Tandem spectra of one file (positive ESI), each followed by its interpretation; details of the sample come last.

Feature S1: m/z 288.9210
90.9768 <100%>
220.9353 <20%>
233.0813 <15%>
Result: Unknown. tR 6.2 min.

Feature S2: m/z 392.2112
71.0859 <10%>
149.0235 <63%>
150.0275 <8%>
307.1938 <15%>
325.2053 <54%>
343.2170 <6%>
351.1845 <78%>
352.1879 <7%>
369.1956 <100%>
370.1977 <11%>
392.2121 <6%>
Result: No confident match or formula. tR 6.2 min.

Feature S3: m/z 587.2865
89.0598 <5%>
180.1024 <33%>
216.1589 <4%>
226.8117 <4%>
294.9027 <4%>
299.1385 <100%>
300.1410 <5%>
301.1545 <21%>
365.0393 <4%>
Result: Likely formula C33H38N4O6 ([M+H]+, ion C33H39N4O6+). Class: Tetrapyrroles and derivatives. tR 6.7 min.
Peaks: 301.1545 C17H21N2O3+; 299.1385 C17H19N2O3+; 216.1589 C11H22NO3+; 180.1024 C10H14NO2+
Possible structures for C33H38N4O6 [M+H]+ (probability): C=CC1=C(C)C(=Cc2[nH]c(Cc3[nH]c(CC4NC(=O)C(C)=C4C=C)c(C)c3CCC(=O)O)c(CCC(=O)O)c2C)NC1=O (0.44); none of these (0.56)

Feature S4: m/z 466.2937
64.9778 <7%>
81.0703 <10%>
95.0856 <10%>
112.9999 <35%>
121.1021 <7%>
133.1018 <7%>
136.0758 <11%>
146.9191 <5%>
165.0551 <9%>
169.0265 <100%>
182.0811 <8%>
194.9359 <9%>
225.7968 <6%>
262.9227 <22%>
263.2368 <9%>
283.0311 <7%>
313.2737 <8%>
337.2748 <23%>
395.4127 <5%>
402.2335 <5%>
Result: Composition C22H45NO7P+; not identified further. tR 6.8 min.
Peaks: 337.2748 C21H37O3+; 313.2737 C19H37O3+; 263.2368 C18H31O+; 182.0811 C9H12NO3+; 169.0265 C4H10O5P+; 165.0551 C9H9O3+; 136.0758 C8H10NO+; 133.1018 C10H13+; 121.1021 C9H13+; 112.9999 CH6O4P+; 95.0856 C7H11+; 81.0703 C6H9+
Possible structures for C22H41O7P [M+NH4]+ (probability): CCCCCC=CCC=CCCCCCCCC(=O)OCC(O)COP(=O)(O)OC (0.30); none of these (0.70)

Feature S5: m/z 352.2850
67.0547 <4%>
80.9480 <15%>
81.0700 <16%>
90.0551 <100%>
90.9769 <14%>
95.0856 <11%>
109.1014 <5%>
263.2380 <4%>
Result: Level 3: C21H37NO3 | [M+H]+ | FA 18:2 amide of alanine or isomer. Double-bond position and branching are not determined. Belongs to N-acyl amide. tR 7.2 min.
Peaks: 263.2380 C18H31O+ (loss of C3H7NO2); 109.1014 C8H13+; 95.0856 C7H11+; 90.0551 C3H8NO2+; 81.0700 C6H9+; 67.0547 C5H7+

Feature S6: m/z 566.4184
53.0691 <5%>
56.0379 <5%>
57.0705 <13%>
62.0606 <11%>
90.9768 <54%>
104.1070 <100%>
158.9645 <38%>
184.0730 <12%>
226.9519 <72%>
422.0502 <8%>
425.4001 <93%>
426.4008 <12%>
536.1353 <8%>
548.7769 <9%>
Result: Tentative composition C29H61NO7P+. Class: Glycerophospholipids. tR 7.5 min.
Peaks: 425.4001 C27H53O3+; 184.0730 C5H15NO4P+; 104.1070 C5H14NO+; 62.0606 C2H8NO+; 57.0705 C4H9+

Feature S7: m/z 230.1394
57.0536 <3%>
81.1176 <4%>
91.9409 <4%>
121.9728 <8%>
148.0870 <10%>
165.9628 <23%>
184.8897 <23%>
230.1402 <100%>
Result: Unassigned. tR 7.7 min.

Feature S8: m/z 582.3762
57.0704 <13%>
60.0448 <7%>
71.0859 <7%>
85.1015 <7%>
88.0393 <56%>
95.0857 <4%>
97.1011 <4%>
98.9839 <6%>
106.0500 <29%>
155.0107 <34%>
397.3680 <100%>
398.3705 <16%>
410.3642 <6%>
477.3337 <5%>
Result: [M+H]+ of LPS 22:0, C28H56NO9P. tR 7.8 min.
Peaks: 477.3337 C25H50O6P+; 410.3642 C25H48NO3+; 397.3680 C25H49O3+; 155.0107 C3H8O5P+; 106.0500 C3H8NO3+; 98.9839 H4O4P+; 97.1011 C7H13+; 95.0857 C7H11+; 88.0393 C3H6NO2+; 85.1015 C6H13+; 71.0859 C5H11+; 60.0448 C2H6NO+; 57.0704 C4H9+

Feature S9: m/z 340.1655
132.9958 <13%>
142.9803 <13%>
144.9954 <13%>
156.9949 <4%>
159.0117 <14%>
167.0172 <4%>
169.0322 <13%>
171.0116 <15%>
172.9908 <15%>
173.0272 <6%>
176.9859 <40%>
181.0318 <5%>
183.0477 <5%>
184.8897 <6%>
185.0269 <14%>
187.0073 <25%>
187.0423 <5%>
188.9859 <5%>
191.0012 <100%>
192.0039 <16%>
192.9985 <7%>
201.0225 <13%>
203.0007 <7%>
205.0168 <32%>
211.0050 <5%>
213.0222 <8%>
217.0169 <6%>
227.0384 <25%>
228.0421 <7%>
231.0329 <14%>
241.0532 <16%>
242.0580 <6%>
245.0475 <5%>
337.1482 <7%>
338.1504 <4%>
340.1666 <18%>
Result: Not annotated. tR 7.9 min.

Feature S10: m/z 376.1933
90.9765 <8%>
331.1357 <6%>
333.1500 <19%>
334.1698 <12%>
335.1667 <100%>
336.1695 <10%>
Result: Unknown. tR 7.9 min.

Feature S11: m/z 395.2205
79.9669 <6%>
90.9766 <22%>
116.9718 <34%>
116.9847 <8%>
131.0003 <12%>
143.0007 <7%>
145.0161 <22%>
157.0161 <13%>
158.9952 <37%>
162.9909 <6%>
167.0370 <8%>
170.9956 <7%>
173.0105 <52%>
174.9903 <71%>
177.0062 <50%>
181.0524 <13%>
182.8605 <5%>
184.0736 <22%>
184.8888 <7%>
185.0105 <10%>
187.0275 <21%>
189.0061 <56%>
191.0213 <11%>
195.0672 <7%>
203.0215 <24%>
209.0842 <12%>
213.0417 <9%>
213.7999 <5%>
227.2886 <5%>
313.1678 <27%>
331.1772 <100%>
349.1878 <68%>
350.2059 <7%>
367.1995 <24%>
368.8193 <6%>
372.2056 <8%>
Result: Unknown. tR 8.2 min.

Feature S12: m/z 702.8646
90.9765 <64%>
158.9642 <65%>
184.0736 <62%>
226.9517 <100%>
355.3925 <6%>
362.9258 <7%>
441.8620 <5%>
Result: No annotation. tR 8.6 min.

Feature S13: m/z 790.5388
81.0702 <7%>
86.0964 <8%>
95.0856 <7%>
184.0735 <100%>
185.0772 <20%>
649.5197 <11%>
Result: Composition C45H77NO8P+; not identified further. Class: Glycerophospholipids. tR 9.0 min.
Peaks: 649.5197 C43H69O4+; 184.0735 C5H15NO4P+; 95.0856 C7H11+; 86.0964 C5H12N+; 81.0702 C6H9+
